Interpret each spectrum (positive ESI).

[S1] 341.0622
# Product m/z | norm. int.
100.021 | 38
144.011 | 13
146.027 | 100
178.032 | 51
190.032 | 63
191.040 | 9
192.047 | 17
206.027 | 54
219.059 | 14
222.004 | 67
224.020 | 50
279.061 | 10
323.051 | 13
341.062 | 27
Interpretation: C14H17N2O4S2+; most likely C14H16N2O4S2 as [M+H]+. No structure assigned. Class: Carboxylic acids and derivatives. (p = 0.98). RT = 3.5 min.
Annotated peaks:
341.062 C14H17N2O4S2+ (precursor)
323.051 C14H15N2O3S2+ loss of H2O
279.061 C13H15N2OS2+ loss of CH2O3
224.020 C10H10NOS2+ loss of C4H7NO3
222.004 C10H8NOS2+ loss of C4H9NO3
219.059 C11H11N2OS+ loss of C3H6O3S
206.027 C10H8NO2S+ loss of C4H9NO2S
192.047 C10H10NOS+ loss of C4H7NO3S
190.032 C10H8NOS+ loss of C4H9NO3S
178.032 C9H8NOS+ loss of C5H9NO3S
146.027 C5H8NO2S+ loss of C9H9NO2S
144.011 C5H6NO2S+ loss of C9H11NO2S
100.021 C4H6NS+

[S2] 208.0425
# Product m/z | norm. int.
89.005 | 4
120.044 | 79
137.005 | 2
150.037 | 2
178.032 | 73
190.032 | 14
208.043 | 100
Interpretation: Composition C10H10NO2S+; not identified further. (p = 1.00). RT = 3.5 min.
Annotated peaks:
208.043 C10H10NO2S+ (precursor)
190.032 C10H8NOS+ loss of H2O
178.032 C9H8NOS+ loss of CH2O
120.044 C7H6NO+ loss of C3H4OS
89.005 C3H5OS+ loss of C7H5NO

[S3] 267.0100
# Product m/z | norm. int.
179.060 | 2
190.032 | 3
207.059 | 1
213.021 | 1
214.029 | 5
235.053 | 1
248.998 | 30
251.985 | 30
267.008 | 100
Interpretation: Not annotated. RT = 3.6 min

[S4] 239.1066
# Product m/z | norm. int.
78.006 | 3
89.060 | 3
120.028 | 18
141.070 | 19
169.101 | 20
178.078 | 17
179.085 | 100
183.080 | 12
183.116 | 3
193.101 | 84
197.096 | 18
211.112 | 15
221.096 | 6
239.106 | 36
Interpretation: Composition C16H15O2+; not identified further. (p = 0.99). RT = 3.5 min.
Annotated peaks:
239.106 C16H15O2+ (precursor)
221.096 C16H13O+ loss of H2O
211.112 C15H15O+ loss of CO
197.096 C14H13O+ loss of C2H2O
193.101 C15H13+ loss of CH2O2
183.080 C13H11O+ loss of C3H4O
179.085 C14H11+ loss of C2H4O2
178.078 C14H10+•
169.101 C13H13+ loss of C3H2O2
141.070 C11H9+ loss of C5H6O2

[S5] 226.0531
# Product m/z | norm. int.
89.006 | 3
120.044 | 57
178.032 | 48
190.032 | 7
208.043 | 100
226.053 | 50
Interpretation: C10H12NO3S+; most likely C10H11NO3S as [M+H]+. No structure assigned. (p = 0.96). RT = 3.6 min.
Annotated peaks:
226.053 C10H12NO3S+ (precursor)
208.043 C10H10NO2S+ loss of H2O
190.032 C10H8NOS+ loss of 2 H2O
178.032 C9H8NOS+ loss of CH4O2
120.044 C7H6NO+ loss of C3H6O2S
Chance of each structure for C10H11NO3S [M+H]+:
OCC1N=C(c2ccccc2O)SC1O (in silico) (0.05)
Oc1ccccc1C1=NC(C(O)O)CS1 (in silico) (0.04)
OCC1(O)CSC(c2ccccc2O)=N1 (in silico) (0.03)
something else (0.88)

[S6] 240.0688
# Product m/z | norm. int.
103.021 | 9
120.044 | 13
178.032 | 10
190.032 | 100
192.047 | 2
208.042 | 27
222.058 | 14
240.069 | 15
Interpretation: C11H14NO3S+; most likely C11H13NO3S as [M+H]+. No structure assigned. (p = 0.97). RT = 3.5 min.
Annotated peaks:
240.069 C11H14NO3S+ (precursor)
222.058 C11H12NO2S+ loss of H2O
208.042 C10H10NO2S+ loss of CH4O
190.032 C10H8NOS+ loss of CH6O2
178.032 C9H8NOS+ loss of C2H6O2
120.044 C7H6NO+ loss of C4H8O2S
103.021 C4H7OS+ loss of C7H7NO2
Chance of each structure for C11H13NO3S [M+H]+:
COC(O)C1CSC(c2ccccc2O)=N1 (in silico) (0.09)
COCC1(O)CSC(c2ccccc2O)=N1 (in silico) (0.04)
COC1(CO)CSC(c2ccccc2O)=N1 (in silico) (0.03)
COC1SC(c2ccccc2O)=NC1CO (in silico) (0.03)
something else (0.81)

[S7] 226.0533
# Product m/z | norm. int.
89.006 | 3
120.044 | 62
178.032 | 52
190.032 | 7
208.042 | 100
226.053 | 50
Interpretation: C10H12NO3S+; most likely C10H11NO3S as [M+H]+. No structure assigned. (p = 0.96). RT = 3.5 min.
Annotated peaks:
226.053 C10H12NO3S+ (precursor)
208.042 C10H10NO2S+ loss of H2O
190.032 C10H8NOS+ loss of 2 H2O
178.032 C9H8NOS+ loss of CH4O2
120.044 C7H6NO+ loss of C3H6O2S
Chance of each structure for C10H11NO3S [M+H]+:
OCC1N=C(c2ccccc2O)SC1O (in silico) (0.05)
Oc1ccccc1C1=NC(C(O)O)CS1 (in silico) (0.04)
OCC1(O)CSC(c2ccccc2O)=N1 (in silico) (0.03)
something else (0.88)

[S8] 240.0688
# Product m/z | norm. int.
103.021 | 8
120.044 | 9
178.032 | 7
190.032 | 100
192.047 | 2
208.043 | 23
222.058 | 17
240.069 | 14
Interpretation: C11H14NO3S+; most likely C11H13NO3S as [M+H]+. No structure assigned. (p = 0.97). RT = 3.6 min.
Annotated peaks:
240.069 C11H14NO3S+ (precursor)
222.058 C11H12NO2S+ loss of H2O
208.043 C10H10NO2S+ loss of CH4O
190.032 C10H8NOS+ loss of CH6O2
178.032 C9H8NOS+ loss of C2H6O2
120.044 C7H6NO+ loss of C4H8O2S
103.021 C4H7OS+ loss of C7H7NO2
Chance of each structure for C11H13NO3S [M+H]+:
COC(O)C1CSC(c2ccccc2O)=N1 (in silico) (0.09)
COCC1(O)CSC(c2ccccc2O)=N1 (in silico) (0.04)
COC1(CO)CSC(c2ccccc2O)=N1 (in silico) (0.03)
COC1SC(c2ccccc2O)=NC1CO (in silico) (0.03)
something else (0.81)

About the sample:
Sample origin: Pseudomonas
MS platform: Q Exactive
This injection: fraction: 4
Data set: Fractions Pseudomonas
